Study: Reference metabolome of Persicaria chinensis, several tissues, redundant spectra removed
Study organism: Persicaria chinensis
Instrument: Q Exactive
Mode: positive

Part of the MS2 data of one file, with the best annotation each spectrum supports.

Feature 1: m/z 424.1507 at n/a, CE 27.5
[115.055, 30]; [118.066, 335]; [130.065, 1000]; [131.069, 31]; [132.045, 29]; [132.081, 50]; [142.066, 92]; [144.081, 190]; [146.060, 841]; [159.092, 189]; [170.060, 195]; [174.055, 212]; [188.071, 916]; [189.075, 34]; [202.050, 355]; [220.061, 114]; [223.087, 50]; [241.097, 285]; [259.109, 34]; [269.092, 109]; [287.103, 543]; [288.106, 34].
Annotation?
C22H22N3O6+; most likely C22H21N3O6 as [M+H]+. No structure assigned.
Assigned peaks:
- 118.066 C8H8N+
- 130.065 C9H8N+
- 132.081 C9H10N+
- 142.066 C10H8N+
- 144.081 C10H10N+
- 146.060 C9H8NO+
- 159.092 C10H11N2+
- 170.060 C11H8NO+
- 174.055 C10H8NO2+
- 188.071 C11H10NO2+
- 202.050 C11H8NO3+
- 220.061 C11H10NO4+
- 223.087 C14H11N2O+
- 241.097 C14H13N2O2+ (loss of C8H9NO4)
- 269.092 C15H13N2O3+ (loss of C7H9NO3)
- 287.103 C15H15N2O4+ (loss of C7H7NO2)
Ranked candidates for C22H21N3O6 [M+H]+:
- O=C(CCC(=O)NC(Cc1c[nH]c2ccccc12)C(=O)O)Nc1ccccc1C(=O)O (in silico): 0.24
- not listed: 0.76

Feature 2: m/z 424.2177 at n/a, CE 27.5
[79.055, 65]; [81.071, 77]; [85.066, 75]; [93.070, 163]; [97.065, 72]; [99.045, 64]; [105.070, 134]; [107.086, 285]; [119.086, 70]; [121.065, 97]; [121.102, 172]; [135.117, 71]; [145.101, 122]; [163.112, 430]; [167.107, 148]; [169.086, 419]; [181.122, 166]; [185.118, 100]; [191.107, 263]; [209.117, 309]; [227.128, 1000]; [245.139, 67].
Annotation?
Level 3: related to the [M+NH4]+ ion of 12:4+3O fatty acyl hexoside, O=C(O)CC1CCC(=O)C1CC=CCCOC1OC(CO)C(O)C(O)C1O, with +H2O (+18.0106 Da). 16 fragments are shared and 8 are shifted. Ion formula C18H34NO10+. Treat the relationship as a lead only.
Assigned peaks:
- 79.055 C6H7+
- 81.071 C6H9+
- 85.066 C5H9O+
- 93.070 C7H9+
- 97.065 C6H9O+
- 99.045 C5H7O2+
- 105.070 C8H9+
- 107.086 C8H11+
- 119.086 C9H11+
- 121.065 C8H9O+
- 121.102 C9H13+
- 135.117 C10H15+
- 145.101 C11H13+
- 163.112 C11H15O+
- 167.107 C10H15O2+
- 181.122 C11H17O2+
- 185.118 C10H17O3+
- 191.107 C12H15O2+
- 209.117 C12H17O3+
- 227.128 C12H19O4+ (loss of C6H15NO6)
- 245.139 C12H21O5+ (loss of C6H13NO5)

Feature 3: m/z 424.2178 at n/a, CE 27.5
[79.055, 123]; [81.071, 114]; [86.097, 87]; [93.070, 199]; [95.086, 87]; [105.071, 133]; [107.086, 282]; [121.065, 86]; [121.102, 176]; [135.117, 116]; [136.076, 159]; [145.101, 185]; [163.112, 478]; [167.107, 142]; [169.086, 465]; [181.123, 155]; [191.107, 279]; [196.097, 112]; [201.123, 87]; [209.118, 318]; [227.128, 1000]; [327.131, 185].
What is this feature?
C18H34NO10+; most likely C18H30O10 as [M+NH4]+. No structure assigned.
Assigned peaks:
- 79.055 C6H7+
- 81.071 C6H9+
- 93.070 C7H9+
- 95.086 C7H11+
- 105.071 C8H9+
- 107.086 C8H11+
- 121.065 C8H9O+
- 121.102 C9H13+
- 135.117 C10H15+
- 145.101 C11H13+
- 163.112 C11H15O+
- 167.107 C10H15O2+
- 169.086 C9H13O3+
- 181.123 C11H17O2+
- 191.107 C12H15O2+
- 196.097 C10H14NO3+
- 209.118 C12H17O3+
- 227.128 C12H19O4+ (loss of C6H15NO6)
- 327.131 C15H21NO7+•

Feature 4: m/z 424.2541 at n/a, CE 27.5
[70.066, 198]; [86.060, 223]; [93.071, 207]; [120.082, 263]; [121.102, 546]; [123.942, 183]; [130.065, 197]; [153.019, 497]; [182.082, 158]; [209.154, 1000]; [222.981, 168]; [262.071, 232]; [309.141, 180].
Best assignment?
Not annotated.

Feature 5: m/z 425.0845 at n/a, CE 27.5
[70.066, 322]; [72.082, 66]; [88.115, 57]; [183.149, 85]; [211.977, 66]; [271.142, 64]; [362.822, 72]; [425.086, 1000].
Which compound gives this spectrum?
No annotation.

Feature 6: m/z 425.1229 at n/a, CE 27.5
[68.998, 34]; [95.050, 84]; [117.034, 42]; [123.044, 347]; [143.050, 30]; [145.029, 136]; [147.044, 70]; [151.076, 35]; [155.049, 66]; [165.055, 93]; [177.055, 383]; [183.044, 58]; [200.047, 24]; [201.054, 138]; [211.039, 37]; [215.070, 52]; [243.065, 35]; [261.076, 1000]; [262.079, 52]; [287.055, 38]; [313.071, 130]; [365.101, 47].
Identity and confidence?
The ion is C23H21O8+. Class: Diarylheptanoids.
Assigned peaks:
- 95.050 C6H7O+
- 117.034 C8H5O+
- 123.044 C7H7O2+
- 145.029 C9H5O2+
- 147.044 C9H7O2+
- 155.049 C11H7O+
- 165.055 C9H9O3+
- 177.055 C10H9O3+
- 183.044 C12H7O2+
- 201.054 C12H9O3+
- 215.070 C13H11O3+
- 261.076 C14H13O5+ (loss of C9H8O3)
- 313.071 C17H13O6+ (loss of C6H8O2)
- 365.101 C21H17O6+ (loss of C2H4O2)

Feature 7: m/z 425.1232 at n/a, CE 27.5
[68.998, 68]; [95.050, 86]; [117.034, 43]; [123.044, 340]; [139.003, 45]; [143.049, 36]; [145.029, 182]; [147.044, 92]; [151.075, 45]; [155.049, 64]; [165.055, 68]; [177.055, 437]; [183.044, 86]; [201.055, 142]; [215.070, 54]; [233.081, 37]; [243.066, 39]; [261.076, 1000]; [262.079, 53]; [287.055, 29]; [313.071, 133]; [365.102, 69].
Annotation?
The ion is C23H21O8+. Class: Diarylheptanoids.
Assigned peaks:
- 68.998 C3HO2+
- 95.050 C6H7O+
- 117.034 C8H5O+
- 123.044 C7H7O2+
- 145.029 C9H5O2+
- 147.044 C9H7O2+
- 151.075 C9H11O2+
- 155.049 C11H7O+
- 165.055 C9H9O3+
- 177.055 C10H9O3+
- 183.044 C12H7O2+
- 201.055 C12H9O3+
- 215.070 C13H11O3+
- 261.076 C14H13O5+ (loss of C9H8O3)
- 313.071 C17H13O6+ (loss of C6H8O2)
- 365.102 C21H17O6+ (loss of C2H4O2)

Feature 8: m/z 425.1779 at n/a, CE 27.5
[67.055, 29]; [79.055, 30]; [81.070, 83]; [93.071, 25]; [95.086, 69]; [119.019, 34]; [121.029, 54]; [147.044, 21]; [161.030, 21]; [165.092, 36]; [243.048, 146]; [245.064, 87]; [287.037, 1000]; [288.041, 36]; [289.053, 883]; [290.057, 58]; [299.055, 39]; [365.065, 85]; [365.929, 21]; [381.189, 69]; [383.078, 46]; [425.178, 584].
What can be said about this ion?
C19H30NaO9+; most likely C19H30O9 as [M+Na]+. No structure assigned.
Assigned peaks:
- 81.070 C6H9+
- 95.086 C7H11+
- 121.029 C7H5O2+
- 243.048 C8H12NaO7+ (loss of C11H18O2)
- 245.064 C8H14NaO7+ (loss of C11H16O2)
- 287.037 C9H12NaO9+ (loss of C10H18)
- 289.053 C9H14NaO9+ (loss of C10H16)
- 381.189 C18H30NaO7+ (loss of CO2)
- 425.178 precursor
Ranked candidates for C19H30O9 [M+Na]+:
- C=CC(C)(CCC=C(C)C)OC1OC(COC(=O)CC(=O)O)C(O)C(O)C1O: 0.49
- CC(C)=CCCC(C)=CCOC1OC(COC(=O)CC(=O)O)C(O)C(O)C1O: 0.18
- not listed: 0.33

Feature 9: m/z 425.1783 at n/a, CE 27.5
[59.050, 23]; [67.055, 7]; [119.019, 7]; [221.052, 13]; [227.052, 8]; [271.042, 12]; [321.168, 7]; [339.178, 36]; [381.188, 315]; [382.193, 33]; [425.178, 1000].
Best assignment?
C19H30NaO9+; most likely C19H30O9 as [M+Na]+. No structure assigned. Class: Prenol lipids.
Assigned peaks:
- 59.050 C3H7O+
- 339.178 C16H28NaO6+ (loss of C3H2O3)
- 381.188 C18H30NaO7+ (loss of CO2)
- 425.178 precursor
Ranked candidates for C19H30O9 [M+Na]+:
- C=CC(C)(CCC=C(C)C)OC1OC(COC(=O)CC(=O)O)C(O)C(O)C1O: 0.13
- CC(C)=CCCC(C)=CCOC1OC(COC(=O)CC(=O)O)C(O)C(O)C1O: 0.12
- not listed: 0.75

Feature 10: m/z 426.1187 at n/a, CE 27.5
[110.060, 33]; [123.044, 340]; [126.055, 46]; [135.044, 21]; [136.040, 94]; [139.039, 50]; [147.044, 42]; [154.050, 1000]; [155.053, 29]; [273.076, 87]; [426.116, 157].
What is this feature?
The ion is best explained as C22H20NO8+.
Assigned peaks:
- 123.044 C7H7O2+
- 139.039 C7H7O3+
- 147.044 C9H7O2+
- 154.050 C7H8NO3+
- 273.076 C15H13O5+ (loss of C7H7NO3)
- 426.116 precursor

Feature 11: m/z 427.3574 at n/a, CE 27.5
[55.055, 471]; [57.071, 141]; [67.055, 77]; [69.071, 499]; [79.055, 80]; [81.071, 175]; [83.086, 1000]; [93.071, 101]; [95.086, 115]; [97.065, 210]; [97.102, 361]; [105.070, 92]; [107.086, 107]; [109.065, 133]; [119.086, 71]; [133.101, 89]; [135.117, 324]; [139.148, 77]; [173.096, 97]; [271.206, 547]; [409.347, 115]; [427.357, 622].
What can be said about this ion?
C29H47O2+; most likely C29H46O2 as [M+H]+. No structure assigned. Class: Steroids and steroid derivatives.
Assigned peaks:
- 55.055 C4H7+
- 57.071 C4H9+
- 67.055 C5H7+
- 69.071 C5H9+
- 79.055 C6H7+
- 81.071 C6H9+
- 83.086 C6H11+
- 93.071 C7H9+
- 95.086 C7H11+
- 97.065 C6H9O+
- 97.102 C7H13+
- 105.070 C8H9+
- 107.086 C8H11+
- 109.065 C7H9O+
- 119.086 C9H11+
- 133.101 C10H13+
- 135.117 C10H15+
- 139.148 C10H19+
- 173.096 C12H13O+
- 271.206 C19H27O+ (loss of C10H20O)
- 409.347 C29H45O+ (loss of H2O)
- 427.357 precursor
Ranked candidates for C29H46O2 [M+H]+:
- 6-Hydroxystigmasta-4,22-dien-3-one, CCC(C=CC(C)C1CCC2C3CC(O)C4=CC(=O)CCC4(C)C3CCC12C)C(C)C: 0.10
- 7-Oxostigmasterol, CCC(C=CC(C)C1CCC2C3C(=O)C=C4CC(O)CCC4(C)C3CCC12C)C(C)C: 0.10
- CCC(C=CC(C)C1CCC2C3CC(=O)C4CC5OC5CC4(C)C3CCC12C)C(C)C: 0.07
- CCC(C=CC(C)C1CCC2C3CC=C4CC(O)CC(=O)C4(C)C3CCC12C)C(C)C: 0.04
- not listed: 0.69

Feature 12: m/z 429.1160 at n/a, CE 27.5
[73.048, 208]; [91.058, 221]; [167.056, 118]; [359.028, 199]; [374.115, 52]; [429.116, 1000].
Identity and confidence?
No confident match or formula.

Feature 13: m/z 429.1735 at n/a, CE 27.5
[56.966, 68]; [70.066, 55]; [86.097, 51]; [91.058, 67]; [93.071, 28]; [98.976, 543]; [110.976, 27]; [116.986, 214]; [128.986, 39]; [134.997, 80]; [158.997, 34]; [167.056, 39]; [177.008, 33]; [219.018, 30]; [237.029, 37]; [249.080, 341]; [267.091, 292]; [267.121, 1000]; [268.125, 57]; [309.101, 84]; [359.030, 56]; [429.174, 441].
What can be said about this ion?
No confident match or formula.

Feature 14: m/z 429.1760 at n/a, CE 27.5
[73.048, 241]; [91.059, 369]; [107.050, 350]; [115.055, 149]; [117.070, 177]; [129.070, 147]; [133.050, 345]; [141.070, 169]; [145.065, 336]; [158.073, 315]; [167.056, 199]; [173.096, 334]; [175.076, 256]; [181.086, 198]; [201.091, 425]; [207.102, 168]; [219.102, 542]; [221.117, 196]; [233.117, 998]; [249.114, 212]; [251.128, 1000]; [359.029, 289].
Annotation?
The ion is C20H29O10+.
Assigned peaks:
- 107.050 C7H7O+
- 115.055 C9H7+
- 117.070 C9H9+
- 129.070 C10H9+
- 133.050 C5H9O4+
- 141.070 C11H9+
- 145.065 C10H9O+
- 158.073 C11H10O+•
- 167.056 C5H11O6+
- 173.096 C12H13O+
- 175.076 C11H11O2+
- 181.086 C10H13O3+
- 201.091 C13H13O2+
- 207.102 C12H15O3+
- 219.102 C13H15O3+
- 221.117 C13H17O3+
- 233.117 C14H17O3+ (loss of C6H12O7)
- 251.128 C14H19O4+ (loss of C6H10O6)

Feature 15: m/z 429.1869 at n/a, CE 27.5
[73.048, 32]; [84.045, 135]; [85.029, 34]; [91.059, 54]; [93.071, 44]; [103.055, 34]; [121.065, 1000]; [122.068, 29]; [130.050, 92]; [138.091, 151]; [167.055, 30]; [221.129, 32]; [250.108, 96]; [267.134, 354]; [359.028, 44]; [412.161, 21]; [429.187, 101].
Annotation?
C19H29N2O9+; most likely C19H28N2O9 as [M+H]+. No structure assigned.
Assigned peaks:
- 84.045 C4H6NO+
- 93.071 C7H9+
- 121.065 C8H9O+
- 130.050 C5H8NO3+
- 138.091 C8H12NO+
- 250.108 C13H16NO4+ (loss of C6H13NO5)
- 267.134 C13H19N2O4+ (loss of C6H10O5)
- 429.187 precursor
Ranked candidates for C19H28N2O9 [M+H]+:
- NC(CCC(=O)NCCc1ccc(OC2OC(CO)C(O)C(O)C2O)cc1)C(=O)O (in silico): 0.18
- NC(=O)CCC(NCCc1ccc(OC2OC(CO)C(O)C(O)C2O)cc1)C(=O)O (in silico): 0.04
- not listed: 0.78

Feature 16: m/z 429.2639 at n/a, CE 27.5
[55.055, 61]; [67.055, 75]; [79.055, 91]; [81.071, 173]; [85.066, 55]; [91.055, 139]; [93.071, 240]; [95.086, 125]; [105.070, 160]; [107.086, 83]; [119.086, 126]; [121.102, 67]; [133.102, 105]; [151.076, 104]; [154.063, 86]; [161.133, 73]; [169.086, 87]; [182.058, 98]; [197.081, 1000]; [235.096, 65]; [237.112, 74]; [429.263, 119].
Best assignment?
The ion is C26H37O5+. Class: Prenol lipids.
Assigned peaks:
- 55.055 C4H7+
- 67.055 C5H7+
- 79.055 C6H7+
- 81.071 C6H9+
- 85.066 C5H9O+
- 91.055 C7H7+
- 93.071 C7H9+
- 95.086 C7H11+
- 105.070 C8H9+
- 107.086 C8H11+
- 119.086 C9H11+
- 121.102 C9H13+
- 133.102 C10H13+
- 151.076 C9H11O2+
- 161.133 C12H17+
- 169.086 C9H13O3+
- 197.081 C10H13O4+
- 235.096 C13H15O4+ (loss of C13H22O)
- 237.112 C13H17O4+ (loss of C13H20O)
- 429.263 precursor

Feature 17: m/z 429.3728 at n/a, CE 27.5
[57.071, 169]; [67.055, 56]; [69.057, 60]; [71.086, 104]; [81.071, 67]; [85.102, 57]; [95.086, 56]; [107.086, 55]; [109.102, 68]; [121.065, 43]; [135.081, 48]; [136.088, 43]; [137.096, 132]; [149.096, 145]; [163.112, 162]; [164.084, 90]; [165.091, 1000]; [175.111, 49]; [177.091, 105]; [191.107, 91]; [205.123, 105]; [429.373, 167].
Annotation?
The ion is C29H49O2+. Class: Prenol lipids.
Assigned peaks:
- 57.071 C4H9+
- 67.055 C5H7+
- 71.086 C5H11+
- 81.071 C6H9+
- 85.102 C6H13+
- 95.086 C7H11+
- 107.086 C8H11+
- 109.102 C8H13+
- 121.065 C8H9O+
- 135.081 C9H11O+
- 137.096 C9H13O+
- 149.096 C10H13O+
- 163.112 C11H15O+
- 165.091 C10H13O2+
- 175.111 C12H15O+
- 177.091 C11H13O2+
- 191.107 C12H15O2+
- 205.123 C13H17O2+
- 429.373 precursor
Ranked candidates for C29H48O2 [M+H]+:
- Cc1c(C)c2c(c(C)c1O)CCC(C)(C=CCC(C)CCCC(C)CCCC(C)C)O2: 0.26
- not listed: 0.74

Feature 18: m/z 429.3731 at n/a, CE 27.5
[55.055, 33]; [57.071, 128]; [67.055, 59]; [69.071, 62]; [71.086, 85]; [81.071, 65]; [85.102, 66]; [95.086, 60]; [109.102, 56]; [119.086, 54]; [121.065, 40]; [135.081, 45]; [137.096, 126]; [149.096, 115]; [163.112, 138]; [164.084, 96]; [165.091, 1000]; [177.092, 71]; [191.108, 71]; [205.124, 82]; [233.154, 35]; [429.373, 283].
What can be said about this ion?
The ion is C29H49O2+. Class: Prenol lipids.
Assigned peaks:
- 57.071 C4H9+
- 67.055 C5H7+
- 69.071 C5H9+
- 71.086 C5H11+
- 81.071 C6H9+
- 85.102 C6H13+
- 95.086 C7H11+
- 109.102 C8H13+
- 119.086 C9H11+
- 121.065 C8H9O+
- 135.081 C9H11O+
- 137.096 C9H13O+
- 149.096 C10H13O+
- 163.112 C11H15O+
- 165.091 C10H13O2+
- 177.092 C11H13O2+
- 191.108 C12H15O2+
- 429.373 precursor
Ranked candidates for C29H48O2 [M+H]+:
- Cc1c(C)c2c(c(C)c1O)CCC(C)(C=CCC(C)CCCC(C)CCCC(C)C)O2: 0.26
- not listed: 0.74

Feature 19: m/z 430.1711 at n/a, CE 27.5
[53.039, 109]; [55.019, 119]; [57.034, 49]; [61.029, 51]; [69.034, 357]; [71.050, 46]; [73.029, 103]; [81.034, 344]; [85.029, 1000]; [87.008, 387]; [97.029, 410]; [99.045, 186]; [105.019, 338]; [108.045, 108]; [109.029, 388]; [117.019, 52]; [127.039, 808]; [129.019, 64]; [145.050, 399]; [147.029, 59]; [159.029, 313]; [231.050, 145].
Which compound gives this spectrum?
C19H28NO10+; most likely C19H24O10 as [M+NH4]+. No structure assigned.
Assigned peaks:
- 53.039 C4H5+
- 55.019 C3H3O+
- 57.034 C3H5O+
- 61.029 C2H5O2+
- 69.034 C4H5O+
- 71.050 C4H7O+
- 73.029 C3H5O2+
- 81.034 C5H5O+
- 85.029 C4H5O2+
- 87.008 C3H3O3+
- 97.029 C5H5O2+
- 99.045 C5H7O2+
- 105.019 C3H5O4+
- 109.029 C6H5O2+
- 117.019 C4H5O4+
- 127.039 C6H7O3+
- 129.019 C5H5O4+
- 145.050 C6H9O4+
- 147.029 C5H7O5+
- 159.029 C6H7O5+
- 231.050 C9H11O7+ (loss of C10H17NO3)
Ranked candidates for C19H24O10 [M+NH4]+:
- C=CCc1ccc(OC2OC(COC(=O)CC(=O)O)C(O)C(O)C2O)c(OC)c1: 0.26
- not listed: 0.74

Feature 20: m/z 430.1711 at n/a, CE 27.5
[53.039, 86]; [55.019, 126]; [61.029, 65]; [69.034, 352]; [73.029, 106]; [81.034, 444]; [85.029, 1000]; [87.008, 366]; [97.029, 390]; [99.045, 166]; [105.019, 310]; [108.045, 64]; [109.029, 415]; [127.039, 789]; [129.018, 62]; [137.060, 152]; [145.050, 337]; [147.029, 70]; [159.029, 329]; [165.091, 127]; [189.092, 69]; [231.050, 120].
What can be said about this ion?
C19H28NO10+; most likely C19H24O10 as [M+NH4]+. No structure assigned.
Assigned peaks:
- 53.039 C4H5+
- 55.019 C3H3O+
- 61.029 C2H5O2+
- 69.034 C4H5O+
- 73.029 C3H5O2+
- 81.034 C5H5O+
- 85.029 C4H5O2+
- 87.008 C3H3O3+
- 97.029 C5H5O2+
- 99.045 C5H7O2+
- 105.019 C3H5O4+
- 109.029 C6H5O2+
- 127.039 C6H7O3+
- 129.018 C5H5O4+
- 137.060 C8H9O2+
- 145.050 C6H9O4+
- 147.029 C5H7O5+
- 159.029 C6H7O5+
- 165.091 C10H13O2+
- 189.092 C12H13O2+
- 231.050 C9H11O7+ (loss of C10H17NO3)
Ranked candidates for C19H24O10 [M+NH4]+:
- C=CCc1ccc(OC2OC(COC(=O)CC(=O)O)C(O)C(O)C2O)c(OC)c1: 0.26
- not listed: 0.74
